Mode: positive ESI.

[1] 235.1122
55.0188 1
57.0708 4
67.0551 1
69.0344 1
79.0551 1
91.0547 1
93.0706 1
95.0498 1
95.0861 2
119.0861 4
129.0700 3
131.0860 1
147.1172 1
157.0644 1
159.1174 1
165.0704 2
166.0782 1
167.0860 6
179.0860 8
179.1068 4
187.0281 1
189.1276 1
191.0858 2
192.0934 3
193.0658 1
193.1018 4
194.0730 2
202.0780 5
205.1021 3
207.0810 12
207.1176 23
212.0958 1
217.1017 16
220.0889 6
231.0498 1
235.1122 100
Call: Composition C17H15O+; not identified further. Estimated probability 0.98. Eluted at 786 s.
Peaks: 235.1122 C17H15O+ precursor; 220.0889 C16H12O+•; 217.1017 C17H13+; 207.1176 C16H15+; 207.0810 C15H11O+; 205.1021 C16H13+; 202.0780 C16H10+•; 193.1018 C15H13+; 193.0658 C14H9O+; 192.0934 C15H12+•; 191.0858 C15H11+; 179.0860 C14H11+; 167.0860 C13H11+; 165.0704 C13H9+; 131.0860 C10H11+; 129.0700 C10H9+; 119.0861 C9H11+; 95.0498 C6H7O+; 93.0706 C7H9+; 91.0547 C7H7+; 55.0188 C3H3O+

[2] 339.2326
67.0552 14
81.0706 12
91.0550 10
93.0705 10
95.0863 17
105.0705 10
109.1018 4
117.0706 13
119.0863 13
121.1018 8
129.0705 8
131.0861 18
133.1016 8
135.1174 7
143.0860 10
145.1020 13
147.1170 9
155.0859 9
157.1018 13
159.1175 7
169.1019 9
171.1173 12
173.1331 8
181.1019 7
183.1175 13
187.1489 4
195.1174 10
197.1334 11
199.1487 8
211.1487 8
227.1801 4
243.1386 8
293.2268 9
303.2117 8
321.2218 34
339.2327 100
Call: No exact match. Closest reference: Gitoxigenin, CC12CCC(O)CC1CCC1C2CCC2(C)C(C3=CC(=O)OC3)C(O)CC12O ([M+H-H2O]+ 373.2373), shifted by -34.0055 (-H2O2). That gives C23H31O2+. The formula is firmer than the structure. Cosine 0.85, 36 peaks. Eluted at 790 s.
Peaks: 339.2327 C23H31O2+ precursor; 321.2218 C23H29O+; 303.2117 C23H27+; 211.1487 C16H19+; 199.1487 C15H19+; 197.1334 C15H17+; 195.1174 C15H15+; 183.1175 C14H15+; 181.1019 C14H13+; 173.1331 C13H17+; 171.1173 C13H15+; 169.1019 C13H13+; 159.1175 C12H15+; 157.1018 C12H13+; 155.0859 C12H11+; 147.1170 C11H15+; 145.1020 C11H13+; 143.0860 C11H11+; 135.1174 C10H15+; 133.1016 C10H13+; 131.0861 C10H11+; 129.0705 C10H9+; 121.1018 C9H13+; 119.0863 C9H11+; 117.0706 C9H9+; 109.1018 C8H13+; 105.0705 C8H9+; 95.0863 C7H11+; 93.0705 C7H9+; 91.0550 C7H7+; 81.0706 C6H9+; 67.0552 C5H7+

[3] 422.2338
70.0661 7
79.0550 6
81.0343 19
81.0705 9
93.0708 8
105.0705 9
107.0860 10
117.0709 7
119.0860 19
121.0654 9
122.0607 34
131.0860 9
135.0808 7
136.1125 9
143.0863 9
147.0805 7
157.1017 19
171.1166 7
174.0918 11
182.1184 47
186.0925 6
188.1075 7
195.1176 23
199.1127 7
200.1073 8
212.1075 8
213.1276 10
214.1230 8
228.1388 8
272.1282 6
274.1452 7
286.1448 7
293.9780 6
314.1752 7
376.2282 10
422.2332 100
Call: Ion formula probably C26H32NO4+. Estimated probability 0.78. Eluted at 777 s.
Peaks: 422.2332 C26H32NO4+ precursor; 376.2282 C25H30NO2+; 286.1448 C17H20NO3+; 274.1452 C16H20NO3+; 272.1282 C16H18NO3+; 228.1388 C15H18NO+; 214.1230 C14H16NO+; 213.1276 C15H17O+; 212.1075 C14H14NO+; 200.1073 C13H14NO+; 199.1127 C14H15O+; 195.1176 C15H15+; 188.1075 C12H14NO+; 186.0925 C12H12NO+; 182.1184 C10H16NO2+; 174.0918 C11H12NO+; 171.1166 C13H15+; 157.1017 C12H13+; 147.0805 C10H11O+; 143.0863 C11H11+; 136.1125 C9H14N+; 135.0808 C9H11O+; 131.0860 C10H11+; 122.0607 C7H8NO+; 121.0654 C8H9O+; 119.0860 C9H11+; 117.0709 C9H9+; 107.0860 C8H11+; 105.0705 C8H9+; 93.0708 C7H9+; 81.0705 C6H9+; 81.0343 C5H5O+; 79.0550 C6H7+; 70.0661 C4H8N+

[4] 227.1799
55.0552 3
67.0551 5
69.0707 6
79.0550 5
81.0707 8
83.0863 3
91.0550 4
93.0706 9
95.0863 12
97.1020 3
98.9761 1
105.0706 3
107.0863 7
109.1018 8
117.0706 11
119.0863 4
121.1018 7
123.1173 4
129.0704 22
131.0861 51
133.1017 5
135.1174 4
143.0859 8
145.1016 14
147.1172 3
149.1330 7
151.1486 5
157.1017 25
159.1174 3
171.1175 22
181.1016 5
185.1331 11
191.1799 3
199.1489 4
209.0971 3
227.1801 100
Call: Composition C17H23+; not identified further. Estimated probability 1.00. Eluted at 786 s.
Peaks: 227.1801 C17H23+ precursor; 199.1489 C15H19+; 185.1331 C14H17+; 171.1175 C13H15+; 159.1174 C12H15+; 157.1017 C12H13+; 151.1486 C11H19+; 149.1330 C11H17+; 147.1172 C11H15+; 145.1016 C11H13+; 143.0859 C11H11+; 135.1174 C10H15+; 133.1017 C10H13+; 131.0861 C10H11+; 129.0704 C10H9+; 123.1173 C9H15+; 121.1018 C9H13+; 119.0863 C9H11+; 117.0706 C9H9+; 109.1018 C8H13+; 107.0863 C8H11+; 105.0706 C8H9+; 97.1020 C7H13+; 95.0863 C7H11+; 93.0706 C7H9+; 91.0550 C7H7+; 83.0863 C6H11+; 81.0707 C6H9+; 79.0550 C6H7+; 69.0707 C5H9+; 67.0551 C5H7+; 55.0552 C4H7+

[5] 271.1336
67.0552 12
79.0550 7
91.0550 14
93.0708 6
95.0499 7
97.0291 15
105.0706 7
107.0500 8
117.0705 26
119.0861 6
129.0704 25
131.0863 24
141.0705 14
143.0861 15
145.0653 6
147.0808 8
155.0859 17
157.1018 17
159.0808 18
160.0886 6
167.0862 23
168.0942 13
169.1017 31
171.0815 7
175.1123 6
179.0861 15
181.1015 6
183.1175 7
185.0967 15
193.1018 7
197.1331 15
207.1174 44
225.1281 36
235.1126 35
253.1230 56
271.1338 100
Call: Composition C17H19O3+; not identified further. Estimated probability 0.99. Eluted at 782 s.
Peaks: 271.1338 C17H19O3+ precursor; 253.1230 C17H17O2+; 235.1126 C17H15O+; 225.1281 C16H17O+; 207.1174 C16H15+; 197.1331 C15H17+; 193.1018 C15H13+; 185.0967 C13H13O+; 183.1175 C14H15+; 181.1015 C14H13+; 179.0861 C14H11+; 175.1123 C12H15O+; 171.0815 C12H11O+; 169.1017 C13H13+; 168.0942 C13H12+•; 167.0862 C13H11+; 160.0886 C11H12O+•; 159.0808 C11H11O+; 157.1018 C12H13+; 155.0859 C12H11+; 147.0808 C10H11O+; 145.0653 C10H9O+; 143.0861 C11H11+; 141.0705 C11H9+; 131.0863 C10H11+; 129.0704 C10H9+; 119.0861 C9H11+; 117.0705 C9H9+; 107.0500 C7H7O+; 105.0706 C8H9+; 97.0291 C5H5O2+; 95.0499 C6H7O+; 93.0708 C7H9+; 91.0550 C7H7+; 79.0550 C6H7+; 67.0552 C5H7+

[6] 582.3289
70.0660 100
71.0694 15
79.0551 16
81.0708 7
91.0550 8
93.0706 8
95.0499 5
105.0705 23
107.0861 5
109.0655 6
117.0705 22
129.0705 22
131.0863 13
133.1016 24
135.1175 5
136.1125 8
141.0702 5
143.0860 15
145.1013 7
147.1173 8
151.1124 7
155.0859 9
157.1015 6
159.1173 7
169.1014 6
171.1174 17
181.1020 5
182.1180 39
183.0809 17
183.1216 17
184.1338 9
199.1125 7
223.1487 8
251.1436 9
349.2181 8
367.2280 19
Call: Composition C30H48NO10+; not identified further. Estimated probability 0.97. Eluted at 782 s.
Peaks: 251.1436 C18H19O+; 223.1487 C17H19+; 199.1125 C14H15O+; 184.1338 C10H18NO2+; 183.0809 C13H11O+; 182.1180 C10H16NO2+; 181.1020 C14H13+; 171.1174 C13H15+; 169.1014 C13H13+; 159.1173 C12H15+; 157.1015 C12H13+; 155.0859 C12H11+; 151.1124 C10H15O+; 147.1173 C11H15+; 145.1013 C11H13+; 143.0860 C11H11+; 141.0702 C11H9+; 135.1175 C10H15+; 133.1016 C10H13+; 131.0863 C10H11+; 129.0705 C10H9+; 117.0705 C9H9+; 109.0655 C7H9O+; 107.0861 C8H11+; 105.0705 C8H9+; 95.0499 C6H7O+; 93.0706 C7H9+; 91.0550 C7H7+; 81.0708 C6H9+; 79.0551 C6H7+

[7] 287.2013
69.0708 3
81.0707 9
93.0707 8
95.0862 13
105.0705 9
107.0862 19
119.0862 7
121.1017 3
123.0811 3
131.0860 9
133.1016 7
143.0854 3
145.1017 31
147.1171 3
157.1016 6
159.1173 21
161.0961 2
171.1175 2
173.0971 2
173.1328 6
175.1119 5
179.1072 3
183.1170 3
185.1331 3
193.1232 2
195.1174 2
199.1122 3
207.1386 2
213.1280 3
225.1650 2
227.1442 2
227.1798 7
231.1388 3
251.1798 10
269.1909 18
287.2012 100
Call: Composition C19H27O2+; not identified further. Estimated probability 1.00. Eluted at 778 s.
Peaks: 287.2012 C19H27O2+ precursor; 269.1909 C19H25O+; 251.1798 C19H23+; 231.1388 C15H19O2+; 227.1798 C17H23+; 227.1442 C16H19O+; 225.1650 C17H21+; 213.1280 C15H17O+; 207.1386 C13H19O2+; 199.1122 C14H15O+; 193.1232 C12H17O2+; 185.1331 C14H17+; 183.1170 C14H15+; 179.1072 C11H15O2+; 175.1119 C12H15O+; 173.1328 C13H17+; 173.0971 C12H13O+; 171.1175 C13H15+; 161.0961 C11H13O+; 159.1173 C12H15+; 157.1016 C12H13+; 147.1171 C11H15+; 145.1017 C11H13+; 143.0854 C11H11+; 133.1016 C10H13+; 131.0860 C10H11+; 123.0811 C8H11O+; 121.1017 C9H13+; 119.0862 C9H11+; 107.0862 C8H11+; 105.0705 C8H9+; 95.0862 C7H11+; 93.0707 C7H9+; 81.0707 C6H9+; 69.0708 C5H9+

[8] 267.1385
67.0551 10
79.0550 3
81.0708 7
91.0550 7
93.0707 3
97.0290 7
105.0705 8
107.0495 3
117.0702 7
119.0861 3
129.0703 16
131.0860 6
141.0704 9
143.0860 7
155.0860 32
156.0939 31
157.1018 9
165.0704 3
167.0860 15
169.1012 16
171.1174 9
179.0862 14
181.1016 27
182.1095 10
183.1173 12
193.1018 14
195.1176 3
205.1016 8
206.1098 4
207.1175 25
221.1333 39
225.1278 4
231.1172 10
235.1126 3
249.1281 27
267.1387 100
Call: Composition C18H19O2+; not identified further. Estimated probability 0.99. Eluted at 790 s.
Peaks: 267.1387 C18H19O2+ precursor; 249.1281 C18H17O+; 235.1126 C17H15O+; 231.1172 C18H15+; 225.1278 C16H17O+; 221.1333 C17H17+; 207.1175 C16H15+; 205.1016 C16H13+; 195.1176 C15H15+; 193.1018 C15H13+; 183.1173 C14H15+; 182.1095 C14H14+•; 181.1016 C14H13+; 179.0862 C14H11+; 171.1174 C13H15+; 169.1012 C13H13+; 167.0860 C13H11+; 165.0704 C13H9+; 157.1018 C12H13+; 156.0939 C12H12+•; 155.0860 C12H11+; 143.0860 C11H11+; 141.0704 C11H9+; 131.0860 C10H11+; 129.0703 C10H9+; 119.0861 C9H11+; 117.0702 C9H9+; 107.0495 C7H7O+; 105.0705 C8H9+; 97.0290 C5H5O2+; 93.0707 C7H9+; 91.0550 C7H7+; 81.0708 C6H9+; 79.0550 C6H7+; 67.0551 C5H7+

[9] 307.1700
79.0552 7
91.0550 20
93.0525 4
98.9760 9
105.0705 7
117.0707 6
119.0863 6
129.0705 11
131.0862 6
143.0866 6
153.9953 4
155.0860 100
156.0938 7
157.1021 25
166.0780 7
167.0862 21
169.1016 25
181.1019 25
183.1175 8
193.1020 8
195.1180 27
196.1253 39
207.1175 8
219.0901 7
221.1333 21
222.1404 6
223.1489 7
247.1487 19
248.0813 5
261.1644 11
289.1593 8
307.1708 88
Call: Composition C21H23O2+; not identified further. Estimated probability 1.00. Eluted at 781 s.
Peaks: 307.1708 C21H23O2+ precursor; 289.1593 C21H21O+; 261.1644 C20H21+; 247.1487 C19H19+; 223.1489 C17H19+; 221.1333 C17H17+; 207.1175 C16H15+; 196.1253 C15H16+•; 195.1180 C15H15+; 193.1020 C15H13+; 183.1175 C14H15+; 181.1019 C14H13+; 169.1016 C13H13+; 167.0862 C13H11+; 157.1021 C12H13+; 155.0860 C12H11+; 143.0866 C11H11+; 131.0862 C10H11+; 129.0705 C10H9+; 119.0863 C9H11+; 117.0707 C9H9+; 105.0705 C8H9+; 91.0550 C7H7+; 79.0552 C6H7+

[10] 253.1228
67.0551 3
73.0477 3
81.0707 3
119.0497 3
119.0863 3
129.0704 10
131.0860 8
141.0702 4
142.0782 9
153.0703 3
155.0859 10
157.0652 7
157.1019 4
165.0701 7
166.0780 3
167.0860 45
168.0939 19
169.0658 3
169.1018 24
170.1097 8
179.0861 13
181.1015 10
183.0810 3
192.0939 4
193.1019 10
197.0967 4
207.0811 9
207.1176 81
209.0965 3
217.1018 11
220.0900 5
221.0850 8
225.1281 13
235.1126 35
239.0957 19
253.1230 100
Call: Composition C17H17O2+; not identified further. Estimated probability 0.99. Eluted at 781 s.
Peaks: 253.1230 C17H17O2+ precursor; 235.1126 C17H15O+; 225.1281 C16H17O+; 217.1018 C17H13+; 207.1176 C16H15+; 207.0811 C15H11O+; 197.0967 C14H13O+; 193.1019 C15H13+; 181.1015 C14H13+; 179.0861 C14H11+; 170.1097 C13H14+•; 169.1018 C13H13+; 168.0939 C13H12+•; 167.0860 C13H11+; 165.0701 C13H9+; 157.1019 C12H13+; 157.0652 C11H9O+; 155.0859 C12H11+; 142.0782 C11H10+•; 141.0702 C11H9+; 131.0860 C10H11+; 129.0704 C10H9+; 81.0707 C6H9+

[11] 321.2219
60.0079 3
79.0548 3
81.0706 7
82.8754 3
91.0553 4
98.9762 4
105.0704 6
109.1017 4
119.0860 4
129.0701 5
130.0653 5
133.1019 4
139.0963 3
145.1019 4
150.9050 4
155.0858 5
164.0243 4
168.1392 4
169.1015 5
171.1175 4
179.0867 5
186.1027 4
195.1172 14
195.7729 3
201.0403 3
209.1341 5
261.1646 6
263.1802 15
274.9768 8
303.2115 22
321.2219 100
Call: Ion formula probably C23H29O+. Estimated probability 0.82. Eluted at 781 s.
Peaks: 321.2219 C23H29O+ precursor; 303.2115 C23H27+; 263.1802 C20H23+; 261.1646 C20H21+; 209.1341 C16H17+; 195.1172 C15H15+; 179.0867 C14H11+; 171.1175 C13H15+; 169.1015 C13H13+; 155.0858 C12H11+; 145.1019 C11H13+; 133.1019 C10H13+; 129.0701 C10H9+; 119.0860 C9H11+; 109.1017 C8H13+; 105.0704 C8H9+; 91.0553 C7H7+; 81.0706 C6H9+; 79.0548 C6H7+

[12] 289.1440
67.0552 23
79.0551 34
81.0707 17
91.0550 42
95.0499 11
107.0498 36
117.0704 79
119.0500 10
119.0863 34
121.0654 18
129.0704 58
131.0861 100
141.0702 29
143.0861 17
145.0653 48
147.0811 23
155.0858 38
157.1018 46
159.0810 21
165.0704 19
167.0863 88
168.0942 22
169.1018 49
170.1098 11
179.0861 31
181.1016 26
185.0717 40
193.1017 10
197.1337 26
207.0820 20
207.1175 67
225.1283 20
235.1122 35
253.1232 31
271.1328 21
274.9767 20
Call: Composition C17H21O4+; not identified further. Estimated probability 1.00. Eluted at 781 s.
Peaks: 253.1232 C17H17O2+; 235.1122 C17H15O+; 225.1283 C16H17O+; 207.1175 C16H15+; 207.0820 C15H11O+; 197.1337 C15H17+; 193.1017 C15H13+; 181.1016 C14H13+; 179.0861 C14H11+; 170.1098 C13H14+•; 169.1018 C13H13+; 168.0942 C13H12+•; 167.0863 C13H11+; 159.0810 C11H11O+; 157.1018 C12H13+; 155.0858 C12H11+; 147.0811 C10H11O+; 145.0653 C10H9O+; 143.0861 C11H11+; 141.0702 C11H9+; 131.0861 C10H11+; 129.0704 C10H9+; 121.0654 C8H9O+; 119.0863 C9H11+; 119.0500 C8H7O+; 117.0704 C9H9+; 107.0498 C7H7O+; 95.0499 C6H7O+; 91.0550 C7H7+; 81.0707 C6H9+; 79.0551 C6H7+; 67.0552 C5H7+

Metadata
Species: Bacillus amyloliquefaciens
Instrument: Q Exactive
Preparation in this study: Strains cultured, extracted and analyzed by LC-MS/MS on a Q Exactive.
Strain: GZYCT-4
Study: Tiny Earth JGI strains Batch 1
